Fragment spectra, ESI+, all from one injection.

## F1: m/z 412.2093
60.0812(4%) [C3H10N+]
70.0655(17%) [C4H8N+]
72.0811(15%) [C4H10N+]
74.0604(3%)
84.0443(5%) [C4H6NO+]
84.0809(13%) [C5H10N+]
86.0965(38%) [C5H12N+]
102.0549(3%)
104.1070(91%) [C5H14NO+]
110.0714(4%)
120.0808(7%) [C8H10N+]
124.9997(6%) [C2H6O4P+]
129.1021(14%)
184.0733(100%) [C5H15NO4P+]
211.1331(4%)
394.2002(7%) [C17H33NO7P+]
412.2097(21%) [C17H35NO8P+ precursor]
Interpretation: C17H35NO8P+; most likely C17H34NO8P as [M+H]+. No structure assigned. Confidence 0.92. RT 1.8 min.

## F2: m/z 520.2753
70.0654(75%) [C4H8N+]
72.0810(20%) [C4H10N+]
74.0603(4%)
84.0443(7%) [C4H6NO+]
84.0809(16%) [C5H10N+]
86.0965(24%) [C5H12N+]
102.0550(3%)
110.0714(5%) [C5H8N3+]
120.0808(51%) [C8H10N+]
129.1021(12%) [C6H13N2O+]
136.0761(5%) [C8H10NO+]
143.1178(16%) [C7H15N2O+]
171.1128(14%) [C8H15N2O2+]
203.1026(100%) [C8H15N2O4+]
204.1060(4%)
217.1338(5%) [C13H17N2O+]
245.1284(5%) [C14H17N2O2+]
318.1818(4%)
350.1713(14%) [C17H24N3O5+]
Interpretation: C25H38N5O7+; most likely C25H37N5O7 as [M+H]+. No structure assigned. Confidence 0.98. RT 1.9 min.
Possible structures for C25H37N5O7 [M+H]+ (probability): 0.14 CC(N)C(=O)NC(C(=O)NC(Cc1ccccc1)C(=O)N1CCCC1C(=O)NC(CO)C(=O)O)C(C)C (in silico); 0.86 none of these

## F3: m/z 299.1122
70.0654(9%)
71.0494(4%) [C4H7O+]
75.0442(8%) [C3H7O2+]
81.0700(24%) [C6H9+]
84.0809(10%)
85.0285(8%) [C4H5O2+]
87.0440(18%) [C4H7O2+]
89.0598(26%) [C4H9O2+]
95.0129(8%) [C5H3O2+]
95.0491(9%) [C6H7O+]
109.0647(44%) [C7H9O+]
114.0909(7%)
121.0649(9%) [C8H9O+]
127.0751(4%)
133.0859(8%) [C6H13O3+]
137.0597(100%) [C8H9O2+]
147.0804(4%)
161.0598(9%) [C10H9O2+]
163.0752(5%) [C10H11O2+]
175.0755(14%) [C11H11O2+]
177.0914(8%) [C11H13O2+]
183.0652(4%) [C9H11O4+]
185.0590(4%)
187.0753(13%) [C12H11O2+]
189.0547(4%) [C11H9O3+]
193.0859(10%) [C11H13O3+]
203.0702(20%) [C12H11O3+]
205.0856(29%) [C12H13O3+]
219.1017(8%) [C13H15O3+]
221.0803(20%) [C12H13O4+]
235.0960(13%) [C13H15O4+]
237.1122(13%) [C13H17O4+]
253.1070(17%) [C13H17O5+]
255.0865(10%) [C12H15O6+]
281.1018(57%) [C14H17O6+]
282.1042(4%)
Interpretation: The ion is C14H19O7+. Confidence 0.99. RT 2.0 min.

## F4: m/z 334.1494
70.0654(10%)
72.0811(6%)
81.0701(9%) [C6H9+]
84.0809(10%)
85.0287(6%) [C4H5O2+]
86.0964(12%)
95.0493(6%) [C6H7O+]
109.0647(15%) [C7H9O+]
110.0711(3%)
120.0810(3%)
127.0756(6%) [C7H11O2+]
129.1023(6%)
137.0596(59%) [C8H9O2+]
159.0810(3%)
183.0661(5%) [C9H11O4+]
187.0754(7%) [C12H11O2+]
193.0857(5%) [C11H13O3+]
203.0703(8%) [C12H11O3+]
205.0860(28%) [C12H13O3+]
219.1016(6%) [C13H15O3+]
221.0804(13%) [C12H13O4+]
235.0972(16%) [C13H15O4+]
237.1123(36%) [C13H17O4+]
239.0914(10%) [C12H15O5+]
253.1056(17%)
255.0863(12%) [C12H15O6+]
263.0915(9%) [C14H15O5+]
281.1013(100%) [C14H17O6+]
282.1047(7%)
299.1117(42%) [C14H19O7+]
Interpretation: C14H24NO8+; most likely C14H20O8 as [M+NH4]+. No structure assigned. Confidence 0.95. RT 2.0 min.

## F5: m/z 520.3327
70.0654(20%)
72.0810(12%)
84.0445(6%)
84.0809(14%)
86.0965(20%)
87.0442(8%) [C4H7O2+]
89.0597(100%) [C4H9O2+]
110.0714(5%)
120.0807(5%)
129.1024(15%)
131.0701(4%)
133.0859(72%) [C6H13O3+]
177.1123(21%) [C8H17O4+]
221.1385(4%)
503.3072(13%) [C22H47O12+]
Interpretation: The ion is C22H50NO12+. Confidence 0.98. RT 2.0 min.

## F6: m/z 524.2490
56.0500(8%) [C3H6N+]
60.0448(3%)
70.0654(52%) [C4H8N+]
72.0811(33%) [C4H10N+]
74.0603(3%)
84.0445(14%) [C4H6NO+]
84.0809(23%) [C5H10N+]
86.0965(55%) [C5H12N+]
87.0553(16%) [C3H7N2O+]
88.0393(4%)
101.0712(7%) [C4H9N2O+]
102.0549(7%) [C4H8NO2+]
110.0713(10%) [C5H8N3+]
116.0704(16%) [C5H10NO2+]
120.0808(100%) [C8H10N+]
129.1020(27%) [C6H13N2O+]
136.0762(7%) [C8H10NO+]
171.0768(4%)
195.0764(8%) [C9H11N2O3+]
196.0606(14%) [C9H10NO4+]
201.1236(4%)
212.1028(7%) [C9H14N3O3+]
213.0872(10%) [C9H13N2O4+]
230.1136(12%) [C9H16N3O4+]
267.1489(22%) [C17H19N2O+]
295.1436(14%) [C18H19N2O2+]
409.1883(4%)
Interpretation: C27H34N5O6+; most likely C27H33N5O6 as [M+H]+. No structure assigned. Confidence 1.00. RT 2.1 min.
Possible structures for C27H33N5O6 [M+H]+ (probability): 0.19 NC(=O)CC(NC(=O)C(Cc1ccccc1)NC(=O)C(N)Cc1ccccc1)C(=O)N1CCCC1C(=O)O (in silico); 0.81 none of these

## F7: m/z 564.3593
60.0449(5%)
70.0654(37%)
72.0810(24%)
84.0446(8%)
84.0808(25%)
86.0965(42%)
87.0442(8%) [C4H7O2+]
89.0597(100%) [C4H9O2+]
102.0551(6%)
110.0714(8%)
120.0809(15%)
129.1022(27%)
133.0859(70%) [C6H13O3+]
136.0757(5%)
177.1122(20%) [C8H17O4+]
547.3325(6%) [C24H51O13+]
Interpretation: The ion is C24H54NO13+. Confidence 1.00. RT 2.1 min.

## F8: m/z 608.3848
70.0654(12%)
72.0810(12%)
84.0447(3%)
84.0807(8%)
86.0965(16%)
87.0441(14%) [C4H7O2+]
89.0597(100%) [C4H9O2+]
120.0807(7%)
129.1021(9%)
131.0700(4%) [C6H11O3+]
133.0859(68%) [C6H13O3+]
177.1122(20%) [C8H17O4+]
591.3612(3%)
Interpretation: The ion is C26H58NO14+. Likely class: Organooxygen compounds. Confidence 1.00. RT 2.2 min.

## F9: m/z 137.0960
55.0182(5%) [C3H3O+]
55.0548(9%) [C4H7+]
55.9349(18%)
56.9654(4%)
67.0546(95%) [C5H7+]
69.0338(47%) [C4H5O+]
73.0289(4%)
79.0544(23%) [C6H7+]
81.0340(7%) [C5H5O+]
81.0700(43%) [C6H9+]
82.0653(25%)
83.0492(8%) [C5H7O+]
88.9684(4%)
91.0543(71%) [C7H7+]
92.0495(5%)
92.0572(6%)
93.0699(85%) [C7H9+]
94.0123(6%)
95.0491(27%) [C6H7O+]
95.0855(100%) [C7H11+]
96.0445(4%)
109.0646(9%) [C7H9O+]
109.1012(36%) [C8H13+]
110.0598(28%)
114.9709(19%)
118.0651(8%)
119.0490(4%)
119.0855(25%) [C9H11+]
120.0440(4%)
121.0646(35%) [C8H9O+]
128.9509(48%)
137.0960(84%) [C9H13O+ precursor]
Interpretation: The ion is C9H13O+. Confidence 1.00. RT 2.2 min.

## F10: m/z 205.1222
60.0447(5%)
67.0545(10%) [C5H7+]
71.0494(5%) [C4H7O+]
73.0285(3%)
79.0545(7%) [C6H7+]
81.0696(4%)
91.0542(18%) [C7H7+]
103.0542(5%) [C8H7+]
105.0698(22%) [C8H9+]
117.0698(25%) [C9H9+]
119.0851(4%)
121.0643(4%) [C8H9O+]
131.0855(20%) [C10H11+]
141.0697(13%) [C11H9+]
143.0853(12%) [C11H11+]
145.0640(3%)
145.1012(100%) [C11H13+]
146.1040(4%)
159.0798(3%)
159.1167(19%) [C12H15+]
169.1012(23%) [C13H13+]
187.1116(32%) [C13H15O+]
205.1215(42%) [C13H17O2+ precursor]
Interpretation: The ion is C13H17O2+. Confidence 0.99. RT 2.2 min.

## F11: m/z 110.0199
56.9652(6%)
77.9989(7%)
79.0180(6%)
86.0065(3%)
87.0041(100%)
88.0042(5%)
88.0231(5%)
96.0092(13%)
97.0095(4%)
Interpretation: Unknown. RT 2.4 min.

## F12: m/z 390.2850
57.0703(6%) [C4H9+]
60.0812(11%) [C3H10N+]
67.0546(3%)
69.0702(4%) [C5H9+]
70.0654(10%) [C4H8N+]
71.0859(13%) [C5H11+]
72.0811(9%) [C4H10N+]
79.0545(4%)
81.0697(8%) [C6H9+]
84.0809(12%) [C5H10N+]
85.0284(100%) [C4H5O2+]
86.0965(5%) [C5H12N+]
91.0546(4%)
95.0494(3%)
95.0856(13%) [C7H11+]
109.1008(3%)
111.0438(3%)
119.0854(4%)
121.0644(3%)
129.1021(6%)
133.1006(3%)
144.1021(5%) [C7H14NO2+]
145.0497(22%) [C6H9O4+]
149.0233(89%) [C8H5O3+]
151.1479(9%) [C11H19+]
167.0340(6%) [C8H7O4+]
295.1697(4%)
373.1978(4%)
390.2849(94%) [C20H40NO6+ precursor]
Interpretation: Level 3: CAR 13:0;O2 | C20H39NO6 | [M+H]+. RT 2.4 min.

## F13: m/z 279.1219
69.0704(9%) [C5H9+]
79.0544(8%) [C6H7+]
80.9481(8%)
95.0496(13%) [C6H7O+]
97.0287(13%) [C5H5O2+]
105.0704(13%) [C8H9+]
107.0496(12%) [C7H7O+]
107.0859(9%) [C8H11+]
109.0650(4%) [C7H9O+]
119.0857(8%) [C9H11+]
121.1017(10%) [C9H13+]
123.0440(96%) [C7H7O2+]
125.0234(68%) [C6H5O3+]
135.0440(11%) [C8H7O2+]
145.1012(44%) [C11H13+]
147.0807(14%) [C10H11O+]
149.0236(19%) [C8H5O3+]
149.0603(8%) [C9H9O2+]
151.0756(9%) [C9H11O2+]
173.0960(20%) [C12H13O+]
175.0762(13%) [C11H11O2+]
177.0558(13%)
187.1111(4%)
191.1066(96%) [C12H15O2+]
193.0862(8%) [C11H13O3+]
195.0660(9%) [C10H11O4+]
203.0704(5%) [C12H11O3+]
209.1172(94%) [C12H17O3+]
215.1073(10%) [C14H15O2+]
219.1017(48%) [C13H15O3+]
223.0604(4%) [C11H11O5+]
233.1171(20%) [C14H17O3+]
237.1123(22%) [C13H17O4+]
251.1276(100%) [C14H19O4+]
261.1121(11%) [C15H17O4+]
279.1214(21%) [C15H19O5+ precursor]
Interpretation: The ion is C15H19O5+. Confidence 1.00. RT 2.4 min.

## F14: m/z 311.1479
73.0286(82%) [C3H5O2+]
79.0544(11%) [C6H7+]
89.0597(100%) [C4H9O2+]
105.0701(11%) [C8H9+]
107.0494(19%) [C7H7O+]
107.0855(12%) [C8H11+]
119.0857(13%) [C9H11+]
123.0440(43%) [C7H7O2+]
125.0228(20%) [C6H5O3+]
133.0859(54%) [C6H13O3+]
135.0440(27%) [C8H7O2+]
139.0389(17%) [C7H7O3+]
145.1012(29%) [C11H13+]
149.0597(11%) [C9H9O2+]
173.0969(19%) [C12H13O+]
175.0753(15%) [C11H11O2+]
177.0550(23%) [C10H9O3+]
191.1063(72%) [C12H15O2+]
195.0649(24%) [C10H11O4+]
201.0908(13%) [C13H13O2+]
205.0494(13%)
209.1170(39%) [C12H17O3+]
215.1069(21%) [C14H15O2+]
219.0652(13%)
219.1014(63%) [C13H15O3+]
223.0604(17%) [C11H11O5+]
223.1329(21%) [C13H19O3+]
233.1172(26%) [C14H17O3+]
237.1117(48%) [C13H17O4+]
243.1019(13%) [C15H15O3+]
251.1275(90%) [C14H19O4+]
261.1114(24%) [C15H17O4+]
265.1434(26%) [C15H21O4+]
279.1227(17%) [C15H19O5+]
293.1379(16%) [C16H21O5+]
311.1472(19%) [C16H23O6+ precursor]
Interpretation: C16H23O6+; most likely C16H22O6 as [M+H]+. No structure assigned. Confidence 0.95. RT 2.4 min.

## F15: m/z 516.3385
70.0655(27%) [C4H8N+]
72.0810(25%) [C4H10N+]
73.0289(8%) [C3H5O2+]
74.0603(6%) [C3H8NO+]
84.0809(28%) [C5H10N+]
86.0965(100%) [C5H12N+]
87.0442(5%) [C4H7O2+]
89.0597(18%)
110.0712(4%) [C5H8N3+]
120.0810(6%) [C8H10N+]
129.1021(20%) [C6H13N2O+]
133.0859(10%)
143.1179(24%) [C7H15N2O+]
171.1131(21%) [C8H15N2O2+]
187.1432(9%) [C9H19N2O2+]
215.1391(29%) [C10H19N2O3+]
233.1499(21%) [C10H21N2O4+]
239.1774(5%)
284.1960(8%) [C14H26N3O3+]
328.2222(5%) [C16H30N3O4+]
385.2448(8%) [C18H33N4O5+]
436.0396(5%)
Interpretation: C24H46N5O7+; most likely C24H45N5O7 as [M+H]+. No structure assigned. Likely class: Carboxylic acids and derivatives. Confidence 0.96. RT 2.5 min.

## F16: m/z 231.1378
79.0545(4%)
81.0702(3%)
129.0695(3%)
131.0861(7%) [C10H11+]
143.0860(7%) [C11H11+]
145.1012(47%) [C11H13+]
156.0931(5%)
157.0644(5%) [C11H9O+]
157.1007(9%) [C12H13+]
159.1166(5%) [C12H15+]
171.1167(23%) [C13H15+]
172.1240(4%)
175.0754(5%) [C11H11O2+]
181.1006(4%) [C14H13+]
189.0910(7%) [C12H13O2+]
199.1116(100%) [C14H15O+]
200.1152(5%)
231.1380(55%) [C15H19O2+ precursor]
Interpretation: The ion is C15H19O2+. Confidence 1.00. RT 2.5 min.

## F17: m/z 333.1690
85.0284(27%) [C4H5O2+]
119.0854(19%) [C9H11+]
131.0853(15%) [C10H11+]
133.1007(12%) [C10H13+]
143.0857(9%) [C11H11+]
145.1012(27%) [C11H13+]
157.1011(18%) [C12H13+]
159.0437(11%) [C10H7O2+]
169.1010(22%) [C13H13+]
171.1169(26%) [C13H15+]
175.0756(9%) [C11H11O2+]
185.0603(10%) [C12H9O2+]
185.0963(18%) [C13H13O+]
187.1117(8%) [C13H15O+]
195.1166(18%) [C15H15+]
197.0959(19%) [C14H13O+]
199.0753(9%) [C13H11O2+]
199.1116(26%) [C14H15O+]
203.0699(14%) [C12H11O3+]
213.1272(23%) [C15H17O+]
217.0855(15%) [C13H13O3+]
217.1220(24%) [C14H17O2+]
219.0656(14%) [C12H11O4+]
223.1115(11%) [C16H15O+]
225.0912(25%)
227.0702(59%)
229.1220(15%) [C15H17O2+]
231.1380(21%) [C15H19O2+]
241.1222(100%) [C16H17O2+]
255.1379(27%) [C17H19O2+]
257.1166(22%) [C16H17O3+]
259.1326(19%) [C16H19O3+]
273.1484(20%) [C17H21O3+]
275.1278(11%) [C16H19O4+]
283.1317(41%) [C18H19O3+]
301.1432(23%) [C18H21O4+]
Interpretation: The ion is C19H25O5+. Confidence 0.92. RT 2.5 min.

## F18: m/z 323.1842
67.0546(3%)
79.0544(12%) [C6H7+]
81.0700(71%) [C6H9+]
91.0542(4%) [C7H7+]
93.0699(5%) [C7H9+]
107.0492(6%) [C7H7O+]
107.0856(4%)
109.0648(100%) [C7H9O+]
110.0680(4%)
117.0698(6%) [C9H9+]
121.0646(3%)
133.1013(4%)
135.0804(17%) [C9H11O+]
145.0644(5%) [C10H9O+]
161.0960(6%) [C11H13O+]
163.0753(11%) [C10H11O2+]
177.1273(3%)
181.0858(21%) [C10H13O3+]
287.1645(3%)
Interpretation: The ion is C18H27O5+. Confidence 1.00. RT 2.5 min.

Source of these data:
Source given for the study: environmental samples
MS platform: Q Exactive
Preparation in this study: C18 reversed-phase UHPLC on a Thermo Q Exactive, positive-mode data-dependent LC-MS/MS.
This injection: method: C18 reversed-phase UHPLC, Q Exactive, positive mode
Data set: EMP 500 Metabolomics
